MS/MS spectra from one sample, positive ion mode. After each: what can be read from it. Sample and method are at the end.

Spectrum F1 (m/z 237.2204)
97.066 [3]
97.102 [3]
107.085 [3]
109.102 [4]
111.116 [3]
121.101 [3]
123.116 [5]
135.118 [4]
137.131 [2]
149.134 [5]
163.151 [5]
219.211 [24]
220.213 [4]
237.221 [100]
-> Peaks explained: 219.211 C16H27+, 123.116 C9H15+, 121.101 C9H13+, 107.085 C8H11+. Composition C16H29O+; not identified further. Possibly formed in the source. Observed at 7.0 min.

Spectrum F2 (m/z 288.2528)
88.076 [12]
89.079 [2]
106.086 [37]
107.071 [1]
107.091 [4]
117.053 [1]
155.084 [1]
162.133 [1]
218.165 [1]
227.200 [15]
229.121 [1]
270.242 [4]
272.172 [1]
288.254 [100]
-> Assigned ions: 227.200 C14H27O2+, 106.086 C4H12NO2+, 88.076 C4H10NO+. [M+H]+ of C16H33NO3: Lauryl diethanolamide, CCCCCCCCCCCC(=O)N(CCO)CCO, or an isomer much like it. Observed at 5.0 min.
Candidates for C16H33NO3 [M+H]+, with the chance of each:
  Lauryl diethanolamide, CCCCCCCCCCCC(=O)N(CCO)CCO (0.16)
  other (0.84)

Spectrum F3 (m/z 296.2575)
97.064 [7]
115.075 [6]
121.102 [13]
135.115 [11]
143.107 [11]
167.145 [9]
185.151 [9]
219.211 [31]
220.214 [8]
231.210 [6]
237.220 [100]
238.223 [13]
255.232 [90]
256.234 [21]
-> Composition C18H34NO2+; not identified further. This ion alone may not settle the call. Observed at 7.0 min.

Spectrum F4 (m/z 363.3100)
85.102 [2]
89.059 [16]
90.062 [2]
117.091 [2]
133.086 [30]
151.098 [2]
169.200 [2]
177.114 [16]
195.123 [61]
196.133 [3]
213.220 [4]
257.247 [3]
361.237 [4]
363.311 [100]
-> Fragments: 257.247 C16H33O2+, 213.220 C14H29O+, 195.123 C8H19O5+. Formula C20H42O5, ion [M+H]+. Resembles 3,6,9,12-Tetraoxatetracosan-1-ol (CCCCCCCCCCCCOCCOCCOCCOCCO) but not peak for peak; possibly an isomer. Chain isomers are possible. Observed at 6.5 min.

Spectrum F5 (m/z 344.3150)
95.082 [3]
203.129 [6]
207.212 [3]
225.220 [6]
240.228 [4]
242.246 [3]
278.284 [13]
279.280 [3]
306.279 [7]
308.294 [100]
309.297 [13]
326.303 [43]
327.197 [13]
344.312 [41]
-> Main product ions: 326.303 C20H40NO2+, 308.294 C20H38NO+, 278.284 C19H36N+, 225.220 C15H29O+. Likely formula C20H41NO3 ([M+H]+, ion C20H42NO3+). Observed at 5.3 min.

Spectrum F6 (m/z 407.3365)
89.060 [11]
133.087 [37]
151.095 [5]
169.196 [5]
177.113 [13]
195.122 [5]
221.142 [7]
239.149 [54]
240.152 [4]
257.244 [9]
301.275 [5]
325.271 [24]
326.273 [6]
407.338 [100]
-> Assigned ions: 239.149 C10H23O6+, 195.122 C8H19O5+, 169.196 C12H25+. Formula C22H46O6, ion [M+H]+. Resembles Laureth-5 (CCCCCCCCCCCCOCCOCCOCCOCCOCCO) but not peak for peak; possibly an isomer. Chain isomers are possible. Observed at 6.5 min.

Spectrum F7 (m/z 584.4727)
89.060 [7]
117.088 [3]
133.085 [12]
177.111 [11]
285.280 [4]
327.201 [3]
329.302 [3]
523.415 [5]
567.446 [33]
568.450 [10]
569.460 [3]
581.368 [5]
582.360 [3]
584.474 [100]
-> Assigned ions: 567.446 C30H63O9+, 177.111 C8H17O4+, 133.085 C6H13O3+, 89.060 C4H9O2+. Likely formula C30H62O9 ([M+NH4]+, ion C30H66NO9+). Class: Organooxygen compounds. Observed at 7.1 min.
Candidates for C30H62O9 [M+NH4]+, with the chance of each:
  CCCCCCCCCCCCCCOCCOCCOCCOCCOCCOCCOCCOCCO (0.51)
  other (0.49)

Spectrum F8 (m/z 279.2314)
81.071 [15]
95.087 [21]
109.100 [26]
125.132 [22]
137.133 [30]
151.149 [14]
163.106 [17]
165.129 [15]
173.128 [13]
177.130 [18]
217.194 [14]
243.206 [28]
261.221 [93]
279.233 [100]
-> Composition C18H31O2+; not identified further. Observed at 6.9 min.

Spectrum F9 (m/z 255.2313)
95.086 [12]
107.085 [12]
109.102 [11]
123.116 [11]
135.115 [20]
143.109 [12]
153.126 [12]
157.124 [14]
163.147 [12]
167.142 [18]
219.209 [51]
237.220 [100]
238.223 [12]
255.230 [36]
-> Main product ions: 237.220 C16H29O+, 219.209 C16H27+, 167.142 C11H19O+, 153.126 C10H17O+, 107.085 C8H11+, 95.086 C7H11+. Composition C16H31O2+; not identified further. Observed at 5.9 min.

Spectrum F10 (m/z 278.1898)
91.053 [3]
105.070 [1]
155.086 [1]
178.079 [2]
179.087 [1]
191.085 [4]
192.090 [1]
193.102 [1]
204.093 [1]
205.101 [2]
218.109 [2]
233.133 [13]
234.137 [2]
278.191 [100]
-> Main product ions: 233.133 C18H17+, 191.085 C15H11+, 91.053 C7H7+. Composition C20H24N+; not identified further. Observed at 3.9 min.

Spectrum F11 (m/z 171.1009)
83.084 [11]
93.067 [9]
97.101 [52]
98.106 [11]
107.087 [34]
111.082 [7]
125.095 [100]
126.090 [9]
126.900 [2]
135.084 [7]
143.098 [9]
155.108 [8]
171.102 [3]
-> Composition C9H15O3+; not identified further. This ion alone may not settle the call. Observed at 2.9 min.

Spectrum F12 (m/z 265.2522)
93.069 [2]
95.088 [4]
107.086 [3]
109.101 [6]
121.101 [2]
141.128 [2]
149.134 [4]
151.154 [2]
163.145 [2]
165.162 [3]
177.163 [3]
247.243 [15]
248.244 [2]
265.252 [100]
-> Composition C18H33O+; not identified further. Class: Fatty Acyls. Possibly formed in the source. Observed at 7.6 min.

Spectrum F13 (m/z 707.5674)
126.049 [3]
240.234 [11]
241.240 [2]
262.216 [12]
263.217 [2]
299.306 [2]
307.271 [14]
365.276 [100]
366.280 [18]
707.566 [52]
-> Composition C38H76N4NaO6+; not identified further. Class: Carboxylic acids and derivatives. Observed at 4.4 min.

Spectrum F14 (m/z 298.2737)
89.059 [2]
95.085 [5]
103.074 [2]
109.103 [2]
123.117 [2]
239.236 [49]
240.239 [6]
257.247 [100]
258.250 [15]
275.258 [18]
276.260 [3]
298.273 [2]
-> Assigned ions: 257.247 C16H33O2+, 239.236 C16H31O+, 95.085 C7H11+. Composition C18H36NO2+; not identified further. Observed at 7.4 min.

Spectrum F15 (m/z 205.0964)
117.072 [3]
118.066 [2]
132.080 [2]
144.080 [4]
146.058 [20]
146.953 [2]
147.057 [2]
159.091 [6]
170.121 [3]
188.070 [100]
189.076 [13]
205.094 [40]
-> [M+H]+ of Tryptophan (C11H12N2O2); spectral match. OC(=O)C(N)Cc1c[nH]c2ccccc12 Alternative with the same formula: O=C(O)CNCc1c[nH]c2ccccc12. Observed at 0.8 min.

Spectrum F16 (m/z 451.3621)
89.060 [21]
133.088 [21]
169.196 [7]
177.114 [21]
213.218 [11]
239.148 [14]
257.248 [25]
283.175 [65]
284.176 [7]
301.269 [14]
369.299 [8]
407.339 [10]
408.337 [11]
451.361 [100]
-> Fragments: 283.175 C12H27O7+, 257.248 C16H33O2+, 239.148 C10H23O6+. Likely formula C24H50O7 ([M+H]+, ion C24H51O7+). Observed at 6.5 min.
Candidates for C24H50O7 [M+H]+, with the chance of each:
  Hexaethylene glycol monododecyl ether, CCCCCCCCCCCCOCCOCCOCCOCCOCCOCCO (0.46)
  other (0.54)

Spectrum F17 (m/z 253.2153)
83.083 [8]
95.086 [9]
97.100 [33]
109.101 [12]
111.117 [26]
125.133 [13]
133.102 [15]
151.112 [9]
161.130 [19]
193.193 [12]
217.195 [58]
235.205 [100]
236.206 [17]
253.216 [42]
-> Fragment formulas: 235.205 C16H27O+, 217.195 C16H25+. Composition C16H29O2+; not identified further. Observed at 6.6 min.

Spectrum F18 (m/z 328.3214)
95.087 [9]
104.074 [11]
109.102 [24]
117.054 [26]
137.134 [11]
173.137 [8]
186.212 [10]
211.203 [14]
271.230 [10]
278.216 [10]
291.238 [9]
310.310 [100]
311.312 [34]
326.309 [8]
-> Fragments: 310.310 C20H40NO+, 109.102 C8H13+. Composition C20H42NO2+; not identified further. Observed at 6.0 min.
Candidates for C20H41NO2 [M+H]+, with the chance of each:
  N,N-Dimethylsphingosine, CCCCCCCCCCCCCC=CC(O)C(CO)N(C)C (0.14)
  14-hydroxyicosanamide, CCCCCCC(O)CCCCCCCCCCCCC(N)=O (0.03)
  other (0.83)

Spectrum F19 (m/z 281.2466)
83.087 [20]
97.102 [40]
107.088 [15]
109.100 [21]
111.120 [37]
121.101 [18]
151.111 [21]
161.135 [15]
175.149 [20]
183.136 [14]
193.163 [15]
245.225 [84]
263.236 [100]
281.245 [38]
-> Fragments: 263.236 C18H31O+, 245.225 C18H29+, 97.102 C7H13+. Composition C18H33O2+; not identified further. Class: Fatty Acyls. Observed at 7.2 min.

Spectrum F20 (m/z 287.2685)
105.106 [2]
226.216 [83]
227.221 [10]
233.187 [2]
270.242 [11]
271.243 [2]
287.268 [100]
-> Likely formula C16H34N2O2 ([M+H]+, ion C16H35N2O2+). Observed at 4.3 min.
Candidates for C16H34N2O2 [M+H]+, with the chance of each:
  N-[2-(2-hydroxyethylamino)ethyl]dodecanamide, CCCCCCCCCCCC(=O)NCCNCCO (0.47)
  N-(2-aminoethyl)-N-(2-hydroxyethyl)dodecanamide, CCCCCCCCCCCC(=O)N(CCN)CCO (0.05)
  other (0.48)

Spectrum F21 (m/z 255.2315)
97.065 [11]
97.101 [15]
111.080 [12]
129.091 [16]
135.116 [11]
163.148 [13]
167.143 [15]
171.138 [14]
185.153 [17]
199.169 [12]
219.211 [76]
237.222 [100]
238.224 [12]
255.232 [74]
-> Main product ions: 237.222 C16H29O+, 219.211 C16H27+. Composition C16H31O2+; not identified further. Observed at 6.9 min.

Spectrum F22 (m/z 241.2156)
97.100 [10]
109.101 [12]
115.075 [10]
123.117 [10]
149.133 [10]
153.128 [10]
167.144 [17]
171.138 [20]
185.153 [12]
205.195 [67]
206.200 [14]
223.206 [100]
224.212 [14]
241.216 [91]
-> Fragment formulas: 223.206 C15H27O+, 205.195 C15H25+, 171.138 C10H19O2+, 167.144 C11H19O+. Likely formula C15H28O2 ([M+H]+, ion C15H29O2+). Observed at 6.6 min.

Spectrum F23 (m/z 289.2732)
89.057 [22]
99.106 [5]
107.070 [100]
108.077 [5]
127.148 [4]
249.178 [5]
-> Fragments: 127.148 C9H19+, 107.070 C4H11O3+. Likely formula C17H36O3 ([M+H]+, ion C17H37O3+). Observed at 6.9 min.
Candidates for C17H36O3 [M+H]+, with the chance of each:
  2-(2-tridecoxyethoxy)ethanol, CCCCCCCCCCCCCOCCOCCO (0.39)
  2-[2-(11-methyldodecoxy)ethoxy]ethanol, CC(C)CCCCCCCCCCOCCOCCO (0.04)
  other (0.57)

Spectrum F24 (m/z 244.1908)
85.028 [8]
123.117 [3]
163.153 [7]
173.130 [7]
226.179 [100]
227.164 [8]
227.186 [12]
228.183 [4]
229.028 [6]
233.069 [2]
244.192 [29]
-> Main product ions: 227.164 C13H23O3+, 226.179 C13H24NO2+, 85.028 C4H5O2+. Likely formula C13H25NO3 ([M+H]+, ion C13H26NO3+). Observed at 3.8 min.
Candidates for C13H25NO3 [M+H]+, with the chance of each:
  13-amino-13-oxotridecanoic acid, NC(=O)CCCCCCCCCCCC(=O)O (in silico) (0.08)
  N-Undecanoylglycine, CCCCCCCCCCC(=O)NCC(=O)O (0.05)
  NCCCC(=O)CCCCCCCCC(=O)O (in silico) (0.04)
  other (0.83)

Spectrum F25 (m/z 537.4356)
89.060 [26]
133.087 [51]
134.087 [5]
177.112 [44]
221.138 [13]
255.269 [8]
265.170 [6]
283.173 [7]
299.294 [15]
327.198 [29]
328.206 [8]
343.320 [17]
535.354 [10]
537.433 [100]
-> Fragment formulas: 343.320 C21H43O3+, 327.198 C14H31O8+, 299.294 C19H39O2+, 283.173 C12H27O7+, 255.269 C17H35O+. Likely formula C29H60O8 ([M+H]+, ion C29H61O8+). Class: Organooxygen compounds. Observed at 7.5 min.
Candidates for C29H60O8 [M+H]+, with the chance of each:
  CCCCCCCCCCCCCCCOCCOCCOCCOCCOCCOCCOCCO (0.29)
  other (0.71)

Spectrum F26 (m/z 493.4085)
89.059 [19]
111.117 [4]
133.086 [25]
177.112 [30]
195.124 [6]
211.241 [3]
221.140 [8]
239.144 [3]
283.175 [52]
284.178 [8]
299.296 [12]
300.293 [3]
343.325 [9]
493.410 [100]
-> Main product ions: 299.296 C19H39O2+, 283.175 C12H27O7+. Likely formula C27H56O7 ([M+H]+, ion C27H57O7+). Observed at 7.5 min.
Candidates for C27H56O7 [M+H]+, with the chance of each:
  CCCCCCCCCCCCCCCOCCOCCOCCOCCOCCOCCO (0.45)
  CC(C)CCCC(C)CCCC(C)CCOCCOCCOCCOCCOCCOCCO (0.04)
  other (0.51)

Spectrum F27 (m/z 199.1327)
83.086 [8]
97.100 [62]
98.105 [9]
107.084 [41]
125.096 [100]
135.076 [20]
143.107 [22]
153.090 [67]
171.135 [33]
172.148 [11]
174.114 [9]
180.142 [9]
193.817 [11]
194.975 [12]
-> Composition C11H19O3+; not identified further. This ion alone may not settle the call. Observed at 4.1 min.

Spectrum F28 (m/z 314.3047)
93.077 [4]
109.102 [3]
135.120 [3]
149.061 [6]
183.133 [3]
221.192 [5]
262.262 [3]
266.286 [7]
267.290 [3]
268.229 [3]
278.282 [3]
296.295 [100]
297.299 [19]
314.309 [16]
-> Peaks explained: 296.295 C19H38NO+, 266.286 C18H36N+. Likely formula C19H39NO2 ([M+H]+, ion C19H40NO2+). Observed at 5.6 min.

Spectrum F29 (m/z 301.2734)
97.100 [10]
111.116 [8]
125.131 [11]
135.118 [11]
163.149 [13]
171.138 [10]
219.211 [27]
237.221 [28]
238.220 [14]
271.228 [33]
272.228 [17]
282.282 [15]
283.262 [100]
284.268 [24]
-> Fragment formulas: 283.262 C18H35O2+, 271.228 C16H31O3+, 237.221 C16H29O+, 219.211 C16H27+, 163.149 C12H19+, 125.131 C9H17+. Likely formula C18H36O3 ([M+H]+, ion C18H37O3+). Class: Fatty Acyls. Observed at 7.0 min.
Candidates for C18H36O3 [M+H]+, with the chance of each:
  ethyl 16-hydroxyhexadecanoate, CCOC(=O)CCCCCCCCCCCCCCCO (0.06)
  ethyl 3-hydroxyhexadecanoate, CCCCCCCCCCCCCC(O)CC(=O)OCC (0.05)
  other (0.89)

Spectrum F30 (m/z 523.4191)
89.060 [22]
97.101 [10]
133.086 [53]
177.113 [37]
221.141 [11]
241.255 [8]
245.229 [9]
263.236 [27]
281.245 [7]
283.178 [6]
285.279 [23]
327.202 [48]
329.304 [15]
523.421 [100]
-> Peaks explained: 327.202 C14H31O8+, 263.236 C18H31O+. Likely formula C28H58O8 ([M+H]+, ion C28H59O8+). Class: Organooxygen compounds. Observed at 7.1 min.
Candidates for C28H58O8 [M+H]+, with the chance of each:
  CCCCCCCCCCCCCCOCCOCCOCCOCCOCCOCCOCCO (0.45)
  other (0.55)

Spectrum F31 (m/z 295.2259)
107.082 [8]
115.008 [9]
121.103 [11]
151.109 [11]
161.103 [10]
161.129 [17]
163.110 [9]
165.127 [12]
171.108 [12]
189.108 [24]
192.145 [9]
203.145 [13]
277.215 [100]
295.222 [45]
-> Fragment formulas: 277.215 C18H29O2+, 165.127 C11H17O+. Composition C18H31O3+; not identified further. Observed at 3.9 min.

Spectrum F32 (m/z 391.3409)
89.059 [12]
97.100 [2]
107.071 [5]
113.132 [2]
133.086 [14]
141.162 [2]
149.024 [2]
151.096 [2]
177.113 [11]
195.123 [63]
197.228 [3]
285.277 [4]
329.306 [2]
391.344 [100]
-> Main product ions: 285.277 C18H37O2+, 195.123 C8H19O5+, 107.071 C4H11O3+. Likely formula C22H46O5 ([M+H]+, ion C22H47O5+). Class: Organooxygen compounds. Observed at 7.2 min.
Candidates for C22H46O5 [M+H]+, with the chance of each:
  2-[2-[2-(2-tetradecoxyethoxy)ethoxy]ethoxy]ethanol, CCCCCCCCCCCCCCOCCOCCOCCOCCO (0.48)
  other (0.52)

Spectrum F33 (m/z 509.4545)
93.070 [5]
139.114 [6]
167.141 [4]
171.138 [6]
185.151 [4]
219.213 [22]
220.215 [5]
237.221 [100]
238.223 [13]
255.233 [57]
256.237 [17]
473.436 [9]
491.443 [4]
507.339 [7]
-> Fragments: 473.436 C32H57O2+, 255.233 C16H31O2+, 237.221 C16H29O+. Composition C32H61O4+; not identified further. Observed at 7.0 min.

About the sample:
Sample origin: Homo sapiens
MS platform: maXis
Study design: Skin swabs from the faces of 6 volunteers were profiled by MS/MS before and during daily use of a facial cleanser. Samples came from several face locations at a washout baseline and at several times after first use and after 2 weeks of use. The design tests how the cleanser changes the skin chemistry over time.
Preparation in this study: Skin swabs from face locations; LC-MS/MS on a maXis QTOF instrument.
Sample metadata: material: facial skin swab; treatment: Colgate facial cleanser; time: day 14, 84 hours after use
Data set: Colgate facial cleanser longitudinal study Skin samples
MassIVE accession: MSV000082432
